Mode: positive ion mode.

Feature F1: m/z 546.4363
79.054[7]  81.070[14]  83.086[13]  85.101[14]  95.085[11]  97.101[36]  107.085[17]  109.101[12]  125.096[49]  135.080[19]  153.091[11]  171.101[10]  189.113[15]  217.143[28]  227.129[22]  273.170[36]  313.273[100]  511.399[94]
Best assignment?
C30H60NO7+; most likely C30H56O7 as [M+NH4]+. No structure assigned. Class: Glycerolipids. Eluted at 8.4 min.
Chance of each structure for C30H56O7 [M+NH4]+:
- CCCCCCCCCCCCCCCC(=O)OCC(CO)OC(=O)CCCCCCCC(=O)OCC (in silico), p=0.06
- CCCCCCCCCCCCCCCC(=O)OC(CO)COC(=O)CCCCCCCC(=O)OCC (in silico), p=0.06
- CCCCCCCCCCCCCCCC(=O)OCC(O)COC(=O)CCCCCCCC(=O)OCC (in silico), p=0.04
- something else, p=0.84
Annotated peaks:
- 79.054 = C6H7+
- 81.070 = C6H9+
- 83.086 = C6H11+
- 85.101 = C6H13+
- 95.085 = C7H11+
- 97.101 = C7H13+
- 107.085 = C8H11+
- 109.101 = C8H13+
- 153.091 = C9H13O2+
- 171.101 = C9H15O3+
- 189.113 = C9H17O4+
- 217.143 = C11H21O4+
- 227.129 = C12H19O4+
- 273.170 = C14H25O5+
- 313.273 = C19H37O3+
- 511.399 = C30H55O6+ (loss of H2O + NH3)

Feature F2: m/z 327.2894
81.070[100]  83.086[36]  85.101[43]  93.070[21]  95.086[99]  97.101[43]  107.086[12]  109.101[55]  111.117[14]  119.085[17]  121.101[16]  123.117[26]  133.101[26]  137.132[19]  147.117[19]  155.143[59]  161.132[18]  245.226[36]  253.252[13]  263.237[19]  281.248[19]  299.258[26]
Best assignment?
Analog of FA 18:2 ethyl ester; mass difference +18.0106, +H2O. 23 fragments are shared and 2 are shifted. That gives C20H39O3+. Suggests water added: a hydrated form, or a less dehydrated ion of the same compound. The formula is firmer than the structure. Eluted at 7.8 min.
Annotated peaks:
- 81.070 = C6H9+
- 83.086 = C6H11+
- 85.101 = C6H13+
- 93.070 = C7H9+
- 95.086 = C7H11+
- 97.101 = C7H13+
- 107.086 = C8H11+
- 109.101 = C8H13+
- 111.117 = C8H15+
- 119.085 = C9H11+
- 123.117 = C9H15+
- 137.132 = C10H17+
- 147.117 = C11H15+
- 155.143 = C10H19O+
- 161.132 = C12H17+
- 245.226 = C18H29+ (loss of C2H10O3)
- 263.237 = C18H31O+ (loss of C2H8O2)
- 281.248 = C18H33O2+ (loss of C2H6O)

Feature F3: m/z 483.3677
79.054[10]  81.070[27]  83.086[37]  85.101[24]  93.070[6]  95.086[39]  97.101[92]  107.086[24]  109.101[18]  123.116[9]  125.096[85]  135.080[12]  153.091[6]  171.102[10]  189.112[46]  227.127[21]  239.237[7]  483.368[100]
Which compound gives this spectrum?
Best ion formula, uncertain: C28H51O6+. This ion alone may not settle the call. Eluted at 7.7 min.
Annotated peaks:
- 79.054 = C6H7+
- 81.070 = C6H9+
- 83.086 = C6H11+
- 85.101 = C6H13+
- 93.070 = C7H9+
- 95.086 = C7H11+
- 97.101 = C7H13+
- 107.086 = C8H11+
- 109.101 = C8H13+
- 123.116 = C9H15+
- 153.091 = C9H13O2+
- 171.102 = C9H15O3+
- 189.112 = C9H17O4+
- 227.127 = C12H19O4+
- 239.237 = C16H31O+
- 483.368 = precursor

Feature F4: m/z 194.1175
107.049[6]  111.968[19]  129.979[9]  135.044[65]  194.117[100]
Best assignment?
Ion formula C11H16NO2+; adduct and structure open. Eluted at 9.8 min.
Chance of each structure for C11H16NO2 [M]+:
- (4-carboxyphenyl)methyl-trimethylazanium, C[N+](C)(C)Cc1ccc(C(=O)O)cc1, p=0.32
- something else, p=0.68
Annotated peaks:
- 107.049 = C7H7O+ (loss of C4H9NO)
- 135.044 = C8H7O2+ (loss of C3H9N)
- 194.117 = precursor

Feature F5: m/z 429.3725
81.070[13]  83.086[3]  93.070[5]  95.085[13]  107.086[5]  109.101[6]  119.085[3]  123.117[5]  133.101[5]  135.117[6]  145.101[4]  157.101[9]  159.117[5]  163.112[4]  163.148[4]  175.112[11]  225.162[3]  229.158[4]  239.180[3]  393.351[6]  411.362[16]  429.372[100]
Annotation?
C29H49O2+; most likely C29H48O2 as [M+H]+. No structure assigned. Class: Steroids and steroid derivatives. Eluted at 8.4 min.
Chance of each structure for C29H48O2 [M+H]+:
- CCC(CCC(C)C1CCC2C3C(=O)C=C4CC(O)CCC4(C)C3CCC12C)C(C)C, p=0.24
- 6alpha-hydroxystigmast-4-en-3-one, CCC(CCC(C)C1CCC2C3CC(O)C4=CC(=O)CCC4(C)C3CCC12C)C(C)C, p=0.10
- CCC(CCC(C)C1CCC2C3C(C=O)=C4CC(O)CCC4(C)C3CCC12C)C(C)C, p=0.05
- something else, p=0.61
Annotated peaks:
- 81.070 = C6H9+
- 83.086 = C6H11+
- 93.070 = C7H9+
- 95.085 = C7H11+
- 107.086 = C8H11+
- 109.101 = C8H13+
- 119.085 = C9H11+
- 123.117 = C9H15+
- 135.117 = C10H15+
- 145.101 = C11H13+
- 157.101 = C12H13+
- 159.117 = C12H15+
- 163.112 = C11H15O+
- 163.148 = C12H19+
- 175.112 = C12H15O+
- 229.158 = C16H21O+
- 393.351 = C29H45+ (loss of 2 H2O)
- 411.362 = C29H47O+ (loss of H2O)
- 429.372 = precursor

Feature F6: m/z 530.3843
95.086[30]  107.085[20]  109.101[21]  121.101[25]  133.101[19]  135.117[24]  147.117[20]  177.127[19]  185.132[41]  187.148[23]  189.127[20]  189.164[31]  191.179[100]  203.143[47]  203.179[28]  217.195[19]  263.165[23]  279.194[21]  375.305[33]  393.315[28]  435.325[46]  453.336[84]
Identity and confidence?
C32H52NO5+; most likely C32H48O5 as [M+NH4]+. No structure assigned. Eluted at 7.6 min.
Annotated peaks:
- 95.086 = C7H11+
- 107.085 = C8H11+
- 109.101 = C8H13+
- 135.117 = C10H15+
- 147.117 = C11H15+
- 177.127 = C12H17O+
- 185.132 = C14H17+
- 187.148 = C14H19+
- 189.127 = C13H17O+
- 189.164 = C14H21+
- 191.179 = C14H23+
- 203.143 = C14H19O+
- 203.179 = C15H23+
- 217.195 = C16H25+
- 263.165 = C16H23O3+
- 393.315 = C28H41O+
- 435.325 = C30H43O2+ (loss of C2H9NO3)
- 453.336 = C30H45O3+ (loss of C2H7NO2)

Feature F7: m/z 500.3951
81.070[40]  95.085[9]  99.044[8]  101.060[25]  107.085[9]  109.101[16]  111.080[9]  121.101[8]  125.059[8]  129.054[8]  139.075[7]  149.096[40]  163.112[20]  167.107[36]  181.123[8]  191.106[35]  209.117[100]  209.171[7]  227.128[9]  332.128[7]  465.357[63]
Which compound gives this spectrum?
C28H54NO6+; most likely C28H50O6 as [M+NH4]+. No structure assigned. Eluted at 8.0 min.
Annotated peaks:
- 81.070 = C6H9+
- 95.085 = C7H11+
- 99.044 = C5H7O2+
- 101.060 = C5H9O2+
- 107.085 = C8H11+
- 109.101 = C8H13+
- 111.080 = C7H11O+
- 125.059 = C7H9O2+
- 129.054 = C6H9O3+
- 139.075 = C8H11O2+
- 149.096 = C10H13O+
- 163.112 = C11H15O+
- 167.107 = C10H15O2+
- 181.123 = C11H17O2+
- 191.106 = C12H15O2+
- 209.117 = C12H17O3+
- 227.128 = C12H19O4+
- 465.357 = C28H49O5+ (loss of H2O + NH3)

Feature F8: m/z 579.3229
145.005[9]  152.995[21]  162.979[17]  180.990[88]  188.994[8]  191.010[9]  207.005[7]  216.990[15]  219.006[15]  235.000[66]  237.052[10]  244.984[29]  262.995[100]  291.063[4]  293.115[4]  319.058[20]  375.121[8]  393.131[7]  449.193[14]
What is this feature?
No annotation. Eluted at 7.4 min.

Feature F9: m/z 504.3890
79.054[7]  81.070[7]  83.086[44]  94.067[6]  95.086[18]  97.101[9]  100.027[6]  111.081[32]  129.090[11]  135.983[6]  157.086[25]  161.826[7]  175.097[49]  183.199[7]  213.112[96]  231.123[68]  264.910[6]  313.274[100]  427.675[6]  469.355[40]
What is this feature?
C27H54NO7+; most likely C27H50O7 as [M+NH4]+. No structure assigned. Class: Glycerolipids. Eluted at 7.6 min.
Annotated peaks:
- 79.054 = C6H7+
- 81.070 = C6H9+
- 83.086 = C6H11+
- 95.086 = C7H11+
- 97.101 = C7H13+
- 111.081 = C7H11O+
- 129.090 = C7H13O2+
- 157.086 = C8H13O3+
- 175.097 = C8H15O4+
- 213.112 = C11H17O4+
- 231.123 = C11H19O5+
- 313.274 = C19H37O3+

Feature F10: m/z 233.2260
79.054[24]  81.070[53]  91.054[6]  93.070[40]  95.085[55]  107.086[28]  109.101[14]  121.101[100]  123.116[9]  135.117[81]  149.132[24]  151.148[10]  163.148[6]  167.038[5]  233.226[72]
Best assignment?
Ion formula C17H29+; adduct and structure open. Eluted at 7.5 min.
Annotated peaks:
- 79.054 = C6H7+
- 81.070 = C6H9+
- 91.054 = C7H7+
- 93.070 = C7H9+
- 95.085 = C7H11+
- 107.086 = C8H11+
- 109.101 = C8H13+
- 123.116 = C9H15+
- 135.117 = C10H15+ (loss of C7H14)
- 149.132 = C11H17+ (loss of C6H12)
- 151.148 = C11H19+ (loss of C6H10)
- 163.148 = C12H19+ (loss of C5H10)
- 233.226 = precursor

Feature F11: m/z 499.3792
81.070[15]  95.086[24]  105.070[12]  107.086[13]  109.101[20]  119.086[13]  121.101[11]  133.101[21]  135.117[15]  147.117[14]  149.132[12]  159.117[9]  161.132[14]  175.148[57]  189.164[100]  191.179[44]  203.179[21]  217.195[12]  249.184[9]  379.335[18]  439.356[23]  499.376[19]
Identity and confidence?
Ion formula C32H51O4+; adduct and structure open. Eluted at 7.5 min.
Annotated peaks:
- 81.070 = C6H9+
- 95.086 = C7H11+
- 105.070 = C8H9+
- 107.086 = C8H11+
- 109.101 = C8H13+
- 119.086 = C9H11+
- 135.117 = C10H15+
- 147.117 = C11H15+
- 149.132 = C11H17+
- 159.117 = C12H15+
- 161.132 = C12H17+
- 175.148 = C13H19+
- 189.164 = C14H21+
- 191.179 = C14H23+
- 203.179 = C15H23+
- 217.195 = C16H25+
- 379.335 = C28H43+
- 439.356 = C30H47O2+ (loss of C2H4O2)
- 499.376 = precursor

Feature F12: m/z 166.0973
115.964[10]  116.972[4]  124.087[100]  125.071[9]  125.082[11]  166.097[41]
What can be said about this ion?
C8H12N3O+; most likely C8H11N3O as [M+H]+. No structure assigned. Eluted at 9.7 min.
Chance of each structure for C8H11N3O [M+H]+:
- N-(4,6-dimethylpyrimidin-2-yl)acetamide, CC(=O)Nc1nc(C)cc(C)n1, p=0.05
- N-(2,5-dimethylpyrimidin-4-yl)acetamide, CC(=O)Nc1nc(C)ncc1C (in silico), p=0.05
- something else, p=0.90
Annotated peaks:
- 124.087 = C6H10N3+ (loss of C2H2O)
- 125.071 = C6H9N2O+ (loss of C2H3N)
- 166.097 = precursor

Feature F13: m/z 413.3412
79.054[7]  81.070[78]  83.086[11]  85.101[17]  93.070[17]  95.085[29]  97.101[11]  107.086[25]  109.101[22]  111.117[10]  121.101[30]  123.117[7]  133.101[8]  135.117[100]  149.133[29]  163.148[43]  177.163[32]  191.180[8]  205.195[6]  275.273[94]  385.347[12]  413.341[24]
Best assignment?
Ion formula C28H45O2+; adduct and structure open. Eluted at 7.9 min.
Annotated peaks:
- 79.054 = C6H7+
- 81.070 = C6H9+
- 83.086 = C6H11+
- 85.101 = C6H13+
- 93.070 = C7H9+
- 95.085 = C7H11+
- 97.101 = C7H13+
- 107.086 = C8H11+
- 109.101 = C8H13+
- 111.117 = C8H15+
- 123.117 = C9H15+
- 135.117 = C10H15+
- 149.133 = C11H17+
- 163.148 = C12H19+
- 177.163 = C13H21+
- 191.180 = C14H23+
- 205.195 = C15H25+
- 275.273 = C20H35+
- 385.347 = C27H45O+ (loss of CO)
- 413.341 = precursor

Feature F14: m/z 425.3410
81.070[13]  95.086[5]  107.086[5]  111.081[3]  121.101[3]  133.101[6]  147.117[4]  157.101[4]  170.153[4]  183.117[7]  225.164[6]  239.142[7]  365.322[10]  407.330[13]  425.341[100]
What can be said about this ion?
Ion formula C29H45O2+; adduct and structure open. Eluted at 8.0 min.
Chance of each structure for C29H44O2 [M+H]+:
- CC(=O)OC1CCC2(C)C3=CCC4(C)C(=CCC4C(C)CCCC(C)C)C3=CCC2C1, p=0.20
- CC(C)CCCC(C)C1CCC2C3CC=C4C5(CC5)C(=O)CCC4(C)C3CC(=O)C12C, p=0.09
- C=C1C(O)CC(=CC=C2CCCC3(C)C2CCC3C(C)CCC=C2CCCC2)CC1O, p=0.03
- something else, p=0.68
Annotated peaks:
- 81.070 = C6H9+
- 95.086 = C7H11+
- 107.086 = C8H11+
- 111.081 = C7H11O+
- 147.117 = C11H15+
- 157.101 = C12H13+
- 183.117 = C14H15+
- 225.164 = C17H21+
- 407.330 = C29H43O+ (loss of H2O)
- 425.341 = precursor

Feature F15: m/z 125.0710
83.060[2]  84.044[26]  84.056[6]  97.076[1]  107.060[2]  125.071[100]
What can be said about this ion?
Ion formula C6H9N2O+; adduct and structure open. Class: Diazines. Eluted at 9.7 min.
Annotated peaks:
- 83.060 = C4H7N2+ (loss of C2H2O)
- 84.044 = C4H6NO+ (loss of C2H3N)
- 97.076 = C5H9N2+ (loss of CO)
- 107.060 = C6H7N2+ (loss of H2O)
- 125.071 = precursor

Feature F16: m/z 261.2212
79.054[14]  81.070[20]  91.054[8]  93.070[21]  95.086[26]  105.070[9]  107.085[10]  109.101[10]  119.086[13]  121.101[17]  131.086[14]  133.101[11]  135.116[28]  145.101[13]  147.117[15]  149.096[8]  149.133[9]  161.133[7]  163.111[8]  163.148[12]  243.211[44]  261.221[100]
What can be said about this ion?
Ion formula C18H29O+; adduct and structure open. Eluted at 7.5 min.
Annotated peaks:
- 79.054 = C6H7+
- 81.070 = C6H9+
- 91.054 = C7H7+
- 93.070 = C7H9+
- 95.086 = C7H11+
- 105.070 = C8H9+
- 107.085 = C8H11+
- 109.101 = C8H13+
- 119.086 = C9H11+
- 131.086 = C10H11+
- 135.116 = C10H15+
- 145.101 = C11H13+
- 147.117 = C11H15+
- 149.096 = C10H13O+
- 149.133 = C11H17+
- 161.133 = C12H17+
- 163.111 = C11H15O+ (loss of C7H14)
- 163.148 = C12H19+ (loss of C6H10O)
- 243.211 = C18H27+ (loss of H2O)
- 261.221 = precursor

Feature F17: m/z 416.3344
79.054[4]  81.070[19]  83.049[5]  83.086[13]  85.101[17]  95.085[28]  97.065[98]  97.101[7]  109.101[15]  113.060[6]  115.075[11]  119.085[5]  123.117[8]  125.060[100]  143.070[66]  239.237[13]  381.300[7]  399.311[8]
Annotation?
C23H46NO5+; most likely C23H42O5 as [M+NH4]+. No structure assigned. Eluted at 7.7 min.
Annotated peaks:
- 79.054 = C6H7+
- 81.070 = C6H9+
- 83.049 = C5H7O+
- 83.086 = C6H11+
- 85.101 = C6H13+
- 95.085 = C7H11+
- 97.065 = C6H9O+
- 97.101 = C7H13+
- 109.101 = C8H13+
- 113.060 = C6H9O2+
- 115.075 = C6H11O2+
- 119.085 = C9H11+
- 123.117 = C9H15+
- 125.060 = C7H9O2+
- 143.070 = C7H11O3+
- 239.237 = C16H31O+
- 381.300 = C23H41O4+ (loss of H2O + NH3)
- 399.311 = C23H43O5+ (loss of NH3)

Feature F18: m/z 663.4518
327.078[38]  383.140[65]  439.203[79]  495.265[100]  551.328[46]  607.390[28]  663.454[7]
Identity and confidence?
Not annotated. Eluted at 8.6 min.

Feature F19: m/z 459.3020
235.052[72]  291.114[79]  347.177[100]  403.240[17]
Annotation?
C28H44O3P+; most likely C28H43O3P as [M+H]+. No structure assigned. Eluted at 8.3 min.
Chance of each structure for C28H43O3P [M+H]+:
- bis(2,4-ditert-butylphenyl) hydrogen phosphite, CC(C)(C)c1ccc(OP(O)Oc2ccc(C(C)(C)C)cc2C(C)(C)C)c(C(C)(C)C)c1, p=0.49
- bis(3,5-ditert-butylphenyl) hydrogen phosphite, CC(C)(C)c1cc(OP(O)Oc2cc(C(C)(C)C)cc(C(C)(C)C)c2)cc(C(C)(C)C)c1, p=0.03
- bis(3,4-ditert-butylphenyl) hydrogen phosphite, CC(C)(C)c1ccc(OP(O)Oc2ccc(C(C)(C)C)c(C(C)(C)C)c2)cc1C(C)(C)C, p=0.03
- something else, p=0.45
Annotated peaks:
- 235.052 = C12H12O3P+
- 291.114 = C16H20O3P+
- 347.177 = C20H28O3P+
- 403.240 = C24H36O3P+ (loss of C4H8)

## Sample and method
Source given for the study: Homo sapiens
Mass spectrometer: Q Exactive
Setting: house
Material: surface swab
Extract: ethanol
Dataset: Homechem LCMS data
